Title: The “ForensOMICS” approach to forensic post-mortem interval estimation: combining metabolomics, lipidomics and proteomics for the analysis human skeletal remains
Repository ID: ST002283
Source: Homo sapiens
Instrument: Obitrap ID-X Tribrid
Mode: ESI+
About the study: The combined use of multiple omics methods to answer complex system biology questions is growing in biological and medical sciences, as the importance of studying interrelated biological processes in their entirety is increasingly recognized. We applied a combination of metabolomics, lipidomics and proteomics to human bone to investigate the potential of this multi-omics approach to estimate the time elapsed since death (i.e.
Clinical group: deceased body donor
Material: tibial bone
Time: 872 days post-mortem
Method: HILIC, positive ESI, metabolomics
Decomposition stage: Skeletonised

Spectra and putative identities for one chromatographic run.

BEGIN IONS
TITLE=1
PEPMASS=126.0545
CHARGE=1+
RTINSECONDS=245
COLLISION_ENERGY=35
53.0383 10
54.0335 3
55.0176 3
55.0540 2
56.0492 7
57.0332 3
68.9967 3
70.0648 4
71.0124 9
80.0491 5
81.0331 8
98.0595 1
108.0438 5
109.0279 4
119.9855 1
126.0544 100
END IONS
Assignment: C6H8NO2+; most likely C6H7NO2 as [M+H]+. No structure assigned.
Peaks: m/z 53.0383 C4H5+; m/z 54.0335 C3H4N+; m/z 55.0176 C3H3O+; m/z 55.0540 C4H7+; m/z 56.0492 C3H6N+; m/z 57.0332 C3H5O+; m/z 68.9967 C3HO2+; m/z 70.0648 C4H8N+; m/z 71.0124 C3H3O2+; m/z 80.0491 C5H6N+; m/z 81.0331 C5H5O+; m/z 98.0595 C5H8NO+; m/z 108.0438 C6H6NO+; m/z 109.0279 C6H5O2+; m/z 126.0544 C6H8NO2+ (precursor)
Chance of each structure for C6H7NO2 [M+H]+: 0.06 2-methyl-4H-1,4-oxazepin-5-one, CC1=CNC(=O)C=CO1; 0.04 Cc1occc(=O)c1N (in silico); 0.03 Cc1c(N)occc1=O (in silico); 0.87 not listed

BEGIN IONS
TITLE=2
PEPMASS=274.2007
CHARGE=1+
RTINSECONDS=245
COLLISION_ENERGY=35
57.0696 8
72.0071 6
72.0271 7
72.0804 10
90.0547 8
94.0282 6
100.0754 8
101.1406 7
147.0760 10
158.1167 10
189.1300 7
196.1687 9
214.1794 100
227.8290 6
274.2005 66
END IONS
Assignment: C14H28NO4+; most likely C14H27NO4 as [M+H]+. No structure assigned.
Peaks: m/z 57.0696 C4H9+; m/z 72.0071 C2H2NO2+; m/z 72.0804 C4H10N+; m/z 90.0547 C3H8NO2+; m/z 94.0282 C5H4NO+; m/z 100.0754 C5H10NO+; m/z 158.1167 C8H16NO2+; m/z 196.1687 C12H22NO+; m/z 214.1794 C12H24NO2+; m/z 274.2005 C14H28NO4+ (precursor)

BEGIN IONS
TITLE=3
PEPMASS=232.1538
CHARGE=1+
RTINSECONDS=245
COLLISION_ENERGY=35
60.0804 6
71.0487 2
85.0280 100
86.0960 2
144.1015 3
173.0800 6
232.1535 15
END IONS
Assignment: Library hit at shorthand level: CAR 4:0 | C11H22NO4 | [M]+.
Peaks: m/z 60.0804 C3H10N+; m/z 71.0487 C4H7O+; m/z 85.0280 C4H5O2+; m/z 144.1015 C7H14NO2+; m/z 173.0800 C8H13O4+; m/z 232.1535 C11H22NO4+ (precursor)

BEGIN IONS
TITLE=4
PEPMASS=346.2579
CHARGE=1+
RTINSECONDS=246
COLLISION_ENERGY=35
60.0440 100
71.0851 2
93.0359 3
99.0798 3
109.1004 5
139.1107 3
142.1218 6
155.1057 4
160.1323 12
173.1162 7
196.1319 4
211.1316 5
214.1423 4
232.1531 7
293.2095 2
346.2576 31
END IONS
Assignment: Formula C18H35NO5 ([M+H]+), rings plus double bonds: 2. No structure assigned.
Peaks: m/z 60.0440 C2H6NO+; m/z 109.1004 C8H13+; m/z 142.1218 C8H16NO+; m/z 155.1057 C9H15O2+; m/z 160.1323 C8H18NO2+; m/z 173.1162 C9H17O3+; m/z 232.1531 C11H22NO4+; m/z 346.2576 C18H36NO5+ (precursor)

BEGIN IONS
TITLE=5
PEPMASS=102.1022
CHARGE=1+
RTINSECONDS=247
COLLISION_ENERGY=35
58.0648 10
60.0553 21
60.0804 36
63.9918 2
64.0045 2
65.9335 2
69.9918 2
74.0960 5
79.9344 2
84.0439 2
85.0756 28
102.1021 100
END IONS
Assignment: C4H12N3+; most likely C4H11N3 as [M+H]+. No structure assigned.
Peaks: m/z 58.0648 C3H8N+; m/z 60.0804 C3H10N+; m/z 85.0756 C4H9N2+; m/z 102.1021 C4H12N3+ (precursor)
Chance of each structure for C4H11N3 [M+H]+: 0.29 2-propylguanidine, CCCN=C(N)N; 0.71 not listed

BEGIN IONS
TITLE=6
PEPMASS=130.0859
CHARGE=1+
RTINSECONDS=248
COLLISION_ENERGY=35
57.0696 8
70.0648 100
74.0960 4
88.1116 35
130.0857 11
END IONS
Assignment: C6H12NO2+; most likely C6H11NO2 as [M+H]+. No structure assigned.
Peaks: m/z 57.0696 C4H9+; m/z 70.0648 C4H8N+; m/z 74.0960 C4H12N+; m/z 130.0857 C6H12NO2+ (precursor)

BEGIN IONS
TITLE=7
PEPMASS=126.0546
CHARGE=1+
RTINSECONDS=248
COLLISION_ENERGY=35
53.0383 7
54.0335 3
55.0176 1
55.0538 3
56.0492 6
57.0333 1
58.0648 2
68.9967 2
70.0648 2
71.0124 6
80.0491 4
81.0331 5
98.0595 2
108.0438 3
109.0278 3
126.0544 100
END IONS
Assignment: C6H8NO2+; most likely C6H7NO2 as [M+H]+. No structure assigned.
Peaks: m/z 53.0383 C4H5+; m/z 54.0335 C3H4N+; m/z 55.0176 C3H3O+; m/z 55.0538 C4H7+; m/z 56.0492 C3H6N+; m/z 57.0333 C3H5O+; m/z 68.9967 C3HO2+; m/z 70.0648 C4H8N+; m/z 71.0124 C3H3O2+; m/z 80.0491 C5H6N+; m/z 81.0331 C5H5O+; m/z 98.0595 C5H8NO+; m/z 108.0438 C6H6NO+; m/z 109.0278 C6H5O2+; m/z 126.0544 C6H8NO2+ (precursor)
Chance of each structure for C6H7NO2 [M+H]+: 0.06 2-methyl-4H-1,4-oxazepin-5-one, CC1=CNC(=O)C=CO1; 0.04 Cc1occc(=O)c1N (in silico); 0.03 Cc1c(N)occc1=O (in silico); 0.87 not listed

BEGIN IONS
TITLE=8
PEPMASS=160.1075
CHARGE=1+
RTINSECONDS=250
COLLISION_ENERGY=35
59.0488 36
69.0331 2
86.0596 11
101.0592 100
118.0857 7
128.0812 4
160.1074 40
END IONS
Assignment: C6H14N3O2+; most likely C6H13N3O2 as [M+H]+. No structure assigned. Class: Carboxylic acids and derivatives.
Peaks: m/z 59.0488 C3H7O+; m/z 86.0596 C4H8NO+; m/z 101.0592 C5H9O2+; m/z 118.0857 C5H12NO2+; m/z 128.0812 C5H10N3O+; m/z 160.1074 C6H14N3O2+ (precursor)
Chance of each structure for C6H13N3O2 [M+H]+: 0.49 Guanidinobutyric acid methyl ester, COC(=O)CCCNC(=N)N; 0.51 not listed

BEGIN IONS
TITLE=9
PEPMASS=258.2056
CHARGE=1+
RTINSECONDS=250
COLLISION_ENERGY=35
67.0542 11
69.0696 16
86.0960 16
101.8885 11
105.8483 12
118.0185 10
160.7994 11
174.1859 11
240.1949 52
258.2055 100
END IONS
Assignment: The ion is C14H28NO3+.
Peaks: m/z 67.0542 C5H7+; m/z 69.0696 C5H9+; m/z 86.0960 C5H12N+; m/z 240.1949 C14H26NO2+; m/z 258.2055 C14H28NO3+ (precursor)
Chance of each structure for C14H27NO3 [M+H]+: 0.05 CC1NC(CCCCCCCC(=O)O)CCC1O; 0.04 carboxymethyl-diethyl-[(E)-2-hydroxyoct-5-enyl]azanium, CCC=CCCC(O)C[N+](CC)(CC)CC(=O)[O-]; 0.04 carboxymethyl-diethyl-[(E)-2-hydroxyoct-6-enyl]azanium, CC=CCCCC(O)C[N+](CC)(CC)CC(=O)[O-]; 0.87 not listed

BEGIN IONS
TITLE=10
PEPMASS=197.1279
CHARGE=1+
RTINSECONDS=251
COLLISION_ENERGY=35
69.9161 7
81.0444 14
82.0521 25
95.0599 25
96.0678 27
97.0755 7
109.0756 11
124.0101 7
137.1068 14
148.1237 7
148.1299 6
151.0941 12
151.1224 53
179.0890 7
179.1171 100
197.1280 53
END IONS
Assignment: C10H17N2O2+; most likely C10H16N2O2 as [M+H]+. No structure assigned.
Peaks: m/z 81.0444 C4H5N2+; m/z 95.0599 C5H7N2+; m/z 97.0755 C5H9N2+; m/z 109.0756 C6H9N2+; m/z 137.1068 C8H13N2+; m/z 151.1224 C9H15N2+; m/z 179.1171 C10H15N2O+; m/z 197.1280 C10H17N2O2+ (precursor)
Chance of each structure for C10H16N2O2 [M+H]+: 0.15 7-(1H-imidazol-2-yl)heptanoic acid, O=C(O)CCCCCCc1ncc[nH]1; 0.08 7-(1H-imidazol-5-yl)heptanoic acid, O=C(O)CCCCCCc1cnc[nH]1; 0.77 not listed

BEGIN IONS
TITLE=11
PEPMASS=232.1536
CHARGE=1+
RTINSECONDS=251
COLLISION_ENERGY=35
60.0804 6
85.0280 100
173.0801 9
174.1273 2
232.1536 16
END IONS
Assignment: acylcarnitine; CAR 4:0; C11H21NO4; [M+H]+.
Peaks: m/z 60.0804 C3H10N+; m/z 85.0280 C4H5O2+; m/z 173.0801 C8H13O4+; m/z 232.1536 C11H22NO4+ (precursor)

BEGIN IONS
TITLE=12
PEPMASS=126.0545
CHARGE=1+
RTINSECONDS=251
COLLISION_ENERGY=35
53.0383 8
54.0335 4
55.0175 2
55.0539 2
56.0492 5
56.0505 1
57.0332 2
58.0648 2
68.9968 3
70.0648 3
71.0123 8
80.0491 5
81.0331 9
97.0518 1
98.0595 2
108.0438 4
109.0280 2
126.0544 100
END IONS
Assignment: C6H8NO2+; most likely C6H7NO2 as [M+H]+. No structure assigned.
Peaks: m/z 53.0383 C4H5+; m/z 54.0335 C3H4N+; m/z 55.0175 C3H3O+; m/z 55.0539 C4H7+; m/z 56.0492 C3H6N+; m/z 57.0332 C3H5O+; m/z 68.9968 C3HO2+; m/z 70.0648 C4H8N+; m/z 71.0123 C3H3O2+; m/z 80.0491 C5H6N+; m/z 81.0331 C5H5O+; m/z 98.0595 C5H8NO+; m/z 108.0438 C6H6NO+; m/z 109.0280 C6H5O2+; m/z 126.0544 C6H8NO2+ (precursor)
Chance of each structure for C6H7NO2 [M+H]+: 0.06 2-methyl-4H-1,4-oxazepin-5-one, CC1=CNC(=O)C=CO1; 0.04 Cc1occc(=O)c1N (in silico); 0.03 Cc1c(N)occc1=O (in silico); 0.87 not listed
